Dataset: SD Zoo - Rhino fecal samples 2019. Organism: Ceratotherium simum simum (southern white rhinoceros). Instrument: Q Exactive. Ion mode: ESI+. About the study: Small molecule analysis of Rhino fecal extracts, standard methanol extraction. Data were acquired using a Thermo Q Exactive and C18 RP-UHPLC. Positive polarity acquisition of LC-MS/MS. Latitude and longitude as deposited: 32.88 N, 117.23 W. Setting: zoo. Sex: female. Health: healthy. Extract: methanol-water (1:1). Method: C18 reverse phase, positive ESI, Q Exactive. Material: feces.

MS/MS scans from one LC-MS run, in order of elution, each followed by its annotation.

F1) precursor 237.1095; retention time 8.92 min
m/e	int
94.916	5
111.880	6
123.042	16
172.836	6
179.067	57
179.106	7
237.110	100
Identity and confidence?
Ion formula C11H18NaO4+; adduct and structure open.
Assigned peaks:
123.042: C5H8NaO2+
179.067: C8H12NaO3+ loss of C3H6O
179.106: C11H15O2+ loss of H3NaO2
237.110: C11H18NaO4+ precursor

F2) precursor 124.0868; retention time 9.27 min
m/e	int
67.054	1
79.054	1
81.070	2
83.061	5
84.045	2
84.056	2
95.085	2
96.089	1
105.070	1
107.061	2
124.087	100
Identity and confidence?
Ion formula C6H10N3+; adduct and structure open. Class: Diazines.
Assigned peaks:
67.054: C5H7+ loss of CH3N3
83.061: C4H7N2+ loss of C2H3N
84.056: C3H6N3+ loss of C3H4
107.061: C6H7N2+ loss of NH3
124.087: C6H10N3+ precursor

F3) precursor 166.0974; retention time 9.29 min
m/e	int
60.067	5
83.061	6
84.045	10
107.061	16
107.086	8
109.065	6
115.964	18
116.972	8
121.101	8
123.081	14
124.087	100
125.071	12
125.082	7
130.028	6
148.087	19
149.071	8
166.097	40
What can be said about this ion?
C8H12N3O+; most likely C8H11N3O as [M+H]+. No structure assigned.
Assigned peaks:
83.061: C4H7N2+ loss of C4H5NO
84.045: C4H6NO+ loss of C4H6N2
107.061: C6H7N2+ loss of C2H5NO
109.065: C7H9O+ loss of CH3N3
124.087: C6H10N3+ loss of C2H2O
125.071: C6H9N2O+ loss of C2H3N
148.087: C8H10N3+ loss of H2O
149.071: C8H9N2O+ loss of NH3
166.097: C8H12N3O+ precursor

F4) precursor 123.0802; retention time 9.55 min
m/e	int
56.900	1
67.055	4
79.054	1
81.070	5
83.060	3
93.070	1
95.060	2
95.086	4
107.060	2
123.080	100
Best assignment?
C8H11O+; most likely C8H10O as [M+H]+. No structure assigned. Class: Phenols.
Assigned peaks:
67.055: C5H7+ loss of C3H4O
79.054: C6H7+ loss of C2H4O
81.070: C6H9+ loss of C2H2O
93.070: C7H9+ loss of CH2O
95.086: C7H11+ loss of CO
123.080: C8H11O+ precursor
Ranked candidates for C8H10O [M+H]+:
3,4-Xylenol, Cc1ccc(O)cc1C (0.08)
2,6-Xylenol, Cc1cccc(C)c1O (0.06)
4-Ethylphenol, CCc1ccc(O)cc1 (0.05)
2,4-dimethylphenol, Cc1ccc(O)c(C)c1 (0.04)
2,3-dimethylphenol, Cc1cccc(O)c1C (0.04)
other (0.73)

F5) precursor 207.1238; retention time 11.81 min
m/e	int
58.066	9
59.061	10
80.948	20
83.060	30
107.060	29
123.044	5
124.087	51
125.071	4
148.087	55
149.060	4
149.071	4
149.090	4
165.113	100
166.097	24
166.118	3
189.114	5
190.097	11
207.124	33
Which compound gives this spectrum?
Ion formula C10H15N4O+; adduct and structure open.
Assigned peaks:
58.066: C3H8N+
59.061: C2H7N2+
83.060: C4H7N2+
107.060: C6H7N2+
124.087: C6H10N3+ loss of C4H5NO
125.071: C6H9N2O+ loss of C4H6N2
148.087: C8H10N3+ loss of C2H5NO
149.071: C8H9N2O+ loss of C2H6N2
165.113: C8H13N4+ loss of C2H2O
166.097: C8H12N3O+ loss of C2H3N
189.114: C10H13N4+ loss of H2O
190.097: C10H12N3O+ loss of NH3
207.124: C10H15N4O+ precursor

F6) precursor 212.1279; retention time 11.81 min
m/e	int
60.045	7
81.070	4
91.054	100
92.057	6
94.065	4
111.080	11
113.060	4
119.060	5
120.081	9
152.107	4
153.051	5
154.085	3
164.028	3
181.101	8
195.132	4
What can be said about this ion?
Ion formula C11H18NO3+; adduct and structure open.
Assigned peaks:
60.045: C2H6NO+
81.070: C6H9+
91.054: C7H7+
94.065: C6H8N+
111.080: C7H11O+
120.081: C8H10N+ loss of C3H8O3
152.107: C9H14NO+ loss of C2H4O2

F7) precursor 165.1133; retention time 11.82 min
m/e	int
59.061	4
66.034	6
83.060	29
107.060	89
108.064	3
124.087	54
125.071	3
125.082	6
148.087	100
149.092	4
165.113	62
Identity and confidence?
Ion formula C8H13N4+; adduct and structure open.
Assigned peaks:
66.034: C4H4N+ loss of C4H9N3
83.060: C4H7N2+ loss of C4H6N2
107.060: C6H7N2+ loss of C2H6N2
124.087: C6H10N3+ loss of C2H3N
125.082: C5H9N4+ loss of C3H4
148.087: C8H10N3+ loss of NH3
165.113: C8H13N4+ precursor

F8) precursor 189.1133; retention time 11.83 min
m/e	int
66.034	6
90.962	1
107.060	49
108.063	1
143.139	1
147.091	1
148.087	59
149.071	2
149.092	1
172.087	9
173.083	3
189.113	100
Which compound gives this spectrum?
Ion formula C10H13N4+; adduct and structure open.
Assigned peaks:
66.034: C4H4N+
107.060: C6H7N2+ loss of C4H6N2
148.087: C8H10N3+ loss of C2H3N
172.087: C10H10N3+ loss of NH3
173.083: C9H9N4+ loss of CH4
189.113: C10H13N4+ precursor

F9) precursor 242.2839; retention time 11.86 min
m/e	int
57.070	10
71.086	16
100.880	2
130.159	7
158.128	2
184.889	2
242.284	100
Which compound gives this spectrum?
Ion formula C16H36N+; adduct and structure open. Class: Organonitrogen compounds.
Assigned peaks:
57.070: C4H9+
71.086: C5H11+
130.159: C8H20N+
242.284: C16H36N+ precursor
